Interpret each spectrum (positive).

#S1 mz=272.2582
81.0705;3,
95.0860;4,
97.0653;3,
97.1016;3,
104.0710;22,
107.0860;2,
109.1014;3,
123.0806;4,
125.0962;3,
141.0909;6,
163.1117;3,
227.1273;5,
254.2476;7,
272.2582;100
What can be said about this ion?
Ion formula C16H34NO2+; adduct and structure open. Confidence 1.00. Observed at 284 s.
Peaks: 81.0705 C6H9+; 95.0860 C7H11+; 97.0653 C6H9O+; 97.1016 C7H13+; 104.0710 C4H10NO2+; 107.0860 C8H11+; 109.1014 C8H13+; 141.0909 C8H13O2+; 254.2476 C16H32NO+ loss of H2O; 272.2582 C16H34NO2+ (precursor)

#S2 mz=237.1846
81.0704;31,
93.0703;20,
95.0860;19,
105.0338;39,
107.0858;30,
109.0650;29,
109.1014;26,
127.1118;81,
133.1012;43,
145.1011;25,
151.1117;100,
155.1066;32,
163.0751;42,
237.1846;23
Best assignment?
Ion formula C15H25O2+; adduct and structure open. Confidence 1.00. Observed at 262 s.
Peaks: 81.0704 C6H9+; 93.0703 C7H9+; 95.0860 C7H11+; 105.0338 C7H5O+; 107.0858 C8H11+; 109.0650 C7H9O+; 109.1014 C8H13+; 127.1118 C8H15O+; 133.1012 C10H13+; 151.1117 C10H15O+ loss of C5H10O; 155.1066 C9H15O2+ loss of C6H10; 237.1846 C15H25O2+ (precursor)

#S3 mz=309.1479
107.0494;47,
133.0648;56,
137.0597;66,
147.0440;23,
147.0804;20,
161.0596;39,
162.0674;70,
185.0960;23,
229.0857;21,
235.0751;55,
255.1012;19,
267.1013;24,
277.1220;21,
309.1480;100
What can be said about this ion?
Ion formula C20H21O3+; adduct and structure open. Confidence 0.98. Observed at 273 s.
Peaks: 107.0494 C7H7O+; 133.0648 C9H9O+; 137.0597 C8H9O2+; 147.0440 C9H7O2+; 147.0804 C10H11O+; 161.0596 C10H9O2+; 162.0674 C10H10O2+•; 185.0960 C13H13O+; 229.0857 C14H13O3+ loss of C6H8; 235.0751 C16H11O2+ loss of C4H10O; 255.1012 C16H15O3+ loss of C4H6; 267.1013 C17H15O3+ loss of C3H6; 277.1220 C19H17O2+ loss of CH4O; 309.1480 C20H21O3+ (precursor)

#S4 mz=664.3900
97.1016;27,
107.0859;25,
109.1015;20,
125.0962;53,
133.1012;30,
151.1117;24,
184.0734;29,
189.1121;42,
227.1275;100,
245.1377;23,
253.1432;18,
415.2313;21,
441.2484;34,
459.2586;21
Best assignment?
C32H58NO13+; most likely C32H54O13 as [M+NH4]+. No structure assigned. Confidence 0.97. Observed at 285 s.
Peaks: 97.1016 C7H13+; 107.0859 C8H11+; 109.1015 C8H13+; 133.1012 C10H13+; 151.1117 C10H15O+; 184.0734 C9H12O4+•; 189.1121 C9H17O4+; 227.1275 C12H19O4+; 245.1377 C12H21O5+; 253.1432 C14H21O4+; 441.2484 C23H37O8+; 459.2586 C23H39O9+

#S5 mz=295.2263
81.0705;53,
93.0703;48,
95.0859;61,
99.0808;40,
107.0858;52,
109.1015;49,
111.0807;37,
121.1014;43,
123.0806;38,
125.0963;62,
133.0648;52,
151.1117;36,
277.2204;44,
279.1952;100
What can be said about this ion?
Ion formula C18H31O3+; adduct and structure open. Confidence 1.00. Observed at 267 s.
Peaks: 81.0705 C6H9+; 93.0703 C7H9+; 95.0859 C7H11+; 99.0808 C6H11O+; 107.0858 C8H11+; 109.1015 C8H13+; 111.0807 C7H11O+; 121.1014 C9H13+; 133.0648 C9H9O+; 151.1117 C10H15O+; 279.1952 C17H27O3+ loss of CH4

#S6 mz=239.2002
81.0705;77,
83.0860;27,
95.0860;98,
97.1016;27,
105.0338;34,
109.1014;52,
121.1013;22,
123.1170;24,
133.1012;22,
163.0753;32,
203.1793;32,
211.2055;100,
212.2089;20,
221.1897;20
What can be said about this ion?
Ion formula C15H27O2+; adduct and structure open. Confidence 1.00. Observed at 276 s.
Peaks: 81.0705 C6H9+; 83.0860 C6H11+; 95.0860 C7H11+; 97.1016 C7H13+; 109.1014 C8H13+; 121.1013 C9H13+; 123.1170 C9H15+; 203.1793 C15H23+ loss of 2 H2O; 211.2055 C14H27O+ loss of CO; 221.1897 C15H25O+ loss of H2O

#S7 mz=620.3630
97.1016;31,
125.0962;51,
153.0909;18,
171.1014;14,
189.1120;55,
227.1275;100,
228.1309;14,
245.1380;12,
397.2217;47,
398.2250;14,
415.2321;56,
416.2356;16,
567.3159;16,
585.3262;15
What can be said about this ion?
Best ion formula, uncertain: C30H54NO12+. Observed at 293 s.
Peaks: 97.1016 C7H13+; 153.0909 C9H13O2+; 171.1014 C9H15O3+; 189.1120 C9H17O4+; 227.1275 C12H19O4+; 245.1380 C12H21O5+; 397.2217 C21H33O7+; 415.2321 C21H35O8+; 567.3159 C30H47O10+ loss of 2 H2O + NH3; 585.3262 C30H49O11+ loss of H2O + NH3

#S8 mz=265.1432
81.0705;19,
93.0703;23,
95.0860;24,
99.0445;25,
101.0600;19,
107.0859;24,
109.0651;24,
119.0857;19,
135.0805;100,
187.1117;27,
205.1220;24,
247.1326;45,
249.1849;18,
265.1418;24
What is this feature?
Ion formula C15H21O4+; adduct and structure open. Confidence 1.00. Observed at 272 s.
Peaks: 81.0705 C6H9+; 93.0703 C7H9+; 95.0860 C7H11+; 99.0445 C5H7O2+; 101.0600 C5H9O2+; 107.0859 C8H11+; 109.0651 C7H9O+; 119.0857 C9H11+; 135.0805 C9H11O+; 187.1117 C13H15O+ loss of C2H6O3; 205.1220 C13H17O2+ loss of C2H4O2; 247.1326 C15H19O3+ loss of H2O; 265.1418 C15H21O4+ (precursor)

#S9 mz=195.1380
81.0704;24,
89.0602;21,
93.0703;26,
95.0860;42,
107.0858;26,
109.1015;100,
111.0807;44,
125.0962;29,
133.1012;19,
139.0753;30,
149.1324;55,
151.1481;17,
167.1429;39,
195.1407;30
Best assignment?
C12H19O2+; most likely C12H18O2 as [M+H]+. No structure assigned. Confidence 0.88. Observed at 281 s.
Peaks: 81.0704 C6H9+; 93.0703 C7H9+; 95.0860 C7H11+; 107.0858 C8H11+ loss of C4H8O2; 109.1015 C8H13+ loss of C4H6O2; 111.0807 C7H11O+ loss of C5H8O; 133.1012 C10H13+ loss of C2H6O2; 139.0753 C8H11O2+ loss of C4H8; 149.1324 C11H17+ loss of CH2O2; 151.1481 C11H19+ loss of CO2; 167.1429 C11H19O+ loss of CO

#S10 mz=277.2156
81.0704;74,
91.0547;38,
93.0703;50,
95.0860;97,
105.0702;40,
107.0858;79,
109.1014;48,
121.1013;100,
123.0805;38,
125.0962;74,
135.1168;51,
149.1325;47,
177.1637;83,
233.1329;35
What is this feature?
Ion formula C18H29O2+; adduct and structure open. Confidence 1.00. Observed at 271 s.
Peaks: 81.0704 C6H9+; 91.0547 C7H7+; 93.0703 C7H9+; 95.0860 C7H11+; 105.0702 C8H9+; 107.0858 C8H11+; 109.1014 C8H13+; 121.1013 C9H13+; 135.1168 C10H15+; 149.1325 C11H17+; 177.1637 C13H21+

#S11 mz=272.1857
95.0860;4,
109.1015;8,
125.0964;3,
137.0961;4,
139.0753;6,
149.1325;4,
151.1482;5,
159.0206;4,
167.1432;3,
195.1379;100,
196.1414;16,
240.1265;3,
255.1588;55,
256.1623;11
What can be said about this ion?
Ion formula C14H26NO4+; adduct and structure open. Confidence 1.00. Observed at 255 s.
Peaks: 109.1015 C8H13+; 139.0753 C8H11O2+; 149.1325 C11H17+; 151.1482 C11H19+; 195.1379 C12H19O2+ loss of C2H7NO2; 255.1588 C14H23O4+ loss of NH3

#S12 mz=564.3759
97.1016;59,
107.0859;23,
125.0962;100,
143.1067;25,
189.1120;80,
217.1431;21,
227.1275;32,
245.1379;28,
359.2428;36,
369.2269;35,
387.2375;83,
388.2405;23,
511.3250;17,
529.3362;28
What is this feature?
C28H54NO10+; most likely C28H50O10 as [M+NH4]+. No structure assigned. Confidence 0.96. Observed at 283 s.
Peaks: 97.1016 C7H13+; 107.0859 C8H11+; 143.1067 C8H15O2+; 189.1120 C9H17O4+; 217.1431 C11H21O4+; 227.1275 C12H19O4+; 245.1379 C12H21O5+; 359.2428 C19H35O6+; 387.2375 C20H35O7+; 529.3362 C28H49O9+ loss of H2O + NH3

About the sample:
Listed for the study as a whole: Homo sapiens, environmental samples
Instrument: Orbitrap (Q-Exactive)
Study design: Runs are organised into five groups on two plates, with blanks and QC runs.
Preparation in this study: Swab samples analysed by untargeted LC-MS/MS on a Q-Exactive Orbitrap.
Sample metadata: material: swab
Repository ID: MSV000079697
